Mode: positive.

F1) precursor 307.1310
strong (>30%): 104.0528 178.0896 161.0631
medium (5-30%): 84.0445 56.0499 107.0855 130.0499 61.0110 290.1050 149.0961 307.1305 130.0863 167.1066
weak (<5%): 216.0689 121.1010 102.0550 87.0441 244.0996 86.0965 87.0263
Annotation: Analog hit: gamma-Glutamylmethionine | CSCCC(N=C(O)CCC(N)C(=O)O)C(=O)O | [M+H]+ | delta +28.0313 | +C2H4. Likely C12H22N2O5S, observed as [M+H]+. The link is tentative. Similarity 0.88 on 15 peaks. Observed at 136 s.
Annotated peaks: 56.0499 C3H6N+; 61.0110 C2H5S+; 84.0445 C4H6NO+; 87.0263 C4H7S+; 102.0550 C4H8NO2+; 104.0528 C4H10NS+; 130.0499 C5H8NO3+; 130.0863 C6H12NO2+; 161.0631 C7H13O2S+; 178.0896 C7H16NO2S+; 216.0689 C9H14NO3S+; 244.0996 C11H18NO3S+; 290.1050 C12H20NO5S+; 307.1305 precursor

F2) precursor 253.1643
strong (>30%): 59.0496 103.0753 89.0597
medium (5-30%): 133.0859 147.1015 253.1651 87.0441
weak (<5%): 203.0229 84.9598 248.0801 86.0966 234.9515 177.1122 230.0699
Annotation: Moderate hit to 2,5,8,11,14-Pentaoxahexadecan-16-ol, C(COCCOC)OCCOCCOCCO; C11H24O6 as [M+H]+. The formula is firmer than the structure. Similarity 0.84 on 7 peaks. Observed at 125 s.
Annotated peaks: 59.0496 C3H7O+; 87.0441 C4H7O2+; 89.0597 C4H9O2+; 103.0753 C5H11O2+; 147.1015 C7H15O3+; 177.1122 C8H17O4+; 253.1651 precursor

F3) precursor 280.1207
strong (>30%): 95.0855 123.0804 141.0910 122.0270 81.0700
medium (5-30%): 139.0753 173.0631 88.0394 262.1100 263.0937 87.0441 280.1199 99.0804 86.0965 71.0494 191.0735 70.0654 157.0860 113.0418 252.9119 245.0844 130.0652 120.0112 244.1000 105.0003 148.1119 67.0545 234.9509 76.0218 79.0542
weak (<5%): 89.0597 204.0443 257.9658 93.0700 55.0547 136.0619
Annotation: Tentative composition C11H22NO5S+. Observed at 124 s.
Chance of each structure for C11H21NO5S [M+H]+: CCCC(O)CC(CC(=O)O)SCC(N)C(=O)O (in silico) 8%; CCCCC(O)C(CC(=O)O)SCC(N)C(=O)O (in silico) 3%; something else 89%
Annotated peaks: 55.0547 C4H7+; 67.0545 C5H7+; 70.0654 C4H8N+; 71.0494 C4H7O+; 76.0218 C2H6NS+; 79.0542 C6H7+; 81.0700 C6H9+; 86.0965 C5H12N+; 87.0441 C4H7O2+; 88.0394 C3H6NO2+; 89.0597 C4H9O2+; 93.0700 C7H9+; 95.0855 C7H11+; 99.0804 C6H11O+; 105.0003 C3H5O2S+; 113.0418 C6H9S+; 120.0112 C3H6NO2S+; 122.0270 C3H8NO2S+; 123.0804 C8H11O+; 130.0652 C9H8N+; 139.0753 C8H11O2+; 141.0910 C8H13O2+; 148.1119 C10H14N+; 157.0860 C8H13O3+; 173.0631 C8H13O2S+; 191.0735 C8H15O3S+; 244.1000 C11H18NO3S+; 245.0844 C11H17O4S+; 262.1100 C11H20NO4S+; 263.0937 C11H19O5S+; 280.1199 precursor

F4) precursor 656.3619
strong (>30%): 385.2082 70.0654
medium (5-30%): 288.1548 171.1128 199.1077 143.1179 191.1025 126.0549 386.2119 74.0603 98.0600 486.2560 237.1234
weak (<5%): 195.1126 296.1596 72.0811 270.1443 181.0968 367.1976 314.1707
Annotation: Likely formula C29H49N7O10 ([M+H]+, ion C29H50N7O10+). Observed at 135 s.
Chance of each structure for C29H49N7O10 [M+H]+: CC(N)C(=O)NC(C(=O)NC(C(=O)N1CCCC1C(=O)N1CCCC1C(=O)NC(C(=O)NC(C)C(=O)O)C(C)O)C(C)O)C(C)C (in silico) 15%; something else 85%
Annotated peaks: 70.0654 C4H8N+; 72.0811 C4H10N+; 74.0603 C3H8NO+; 98.0600 C5H8NO+; 126.0549 C6H8NO2+; 143.1179 C7H15N2O+; 171.1128 C8H15N2O2+; 191.1025 C7H15N2O4+; 195.1126 C10H15N2O2+; 199.1077 C9H15N2O3+; 237.1234 C12H17N2O3+; 270.1443 C12H20N3O4+; 288.1548 C12H22N3O5+; 296.1596 C14H22N3O4+; 486.2560 C21H36N5O8+

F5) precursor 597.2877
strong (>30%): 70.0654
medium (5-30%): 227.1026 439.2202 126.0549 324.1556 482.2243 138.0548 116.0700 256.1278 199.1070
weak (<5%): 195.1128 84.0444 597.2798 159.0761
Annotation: Likely formula C26H40N6O10 ([M+H]+, ion C26H41N6O10+). Observed at 126 s.
Annotated peaks: 70.0654 C4H8N+; 116.0700 C5H10NO2+; 126.0549 C6H8NO2+; 138.0548 C7H8NO2+; 199.1070 C9H15N2O3+; 227.1026 C10H15N2O4+; 324.1556 C15H22N3O5+; 482.2243 C21H32N5O8+

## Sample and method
Source: Homo sapiens
Instrument: Q Exactive
Study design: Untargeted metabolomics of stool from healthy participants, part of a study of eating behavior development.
Extract: ethanol-water (9:1)
Method: C18 RP-UHPLC, Q Exactive, positive mode
Material: stool
Clinical group: healthy
Project: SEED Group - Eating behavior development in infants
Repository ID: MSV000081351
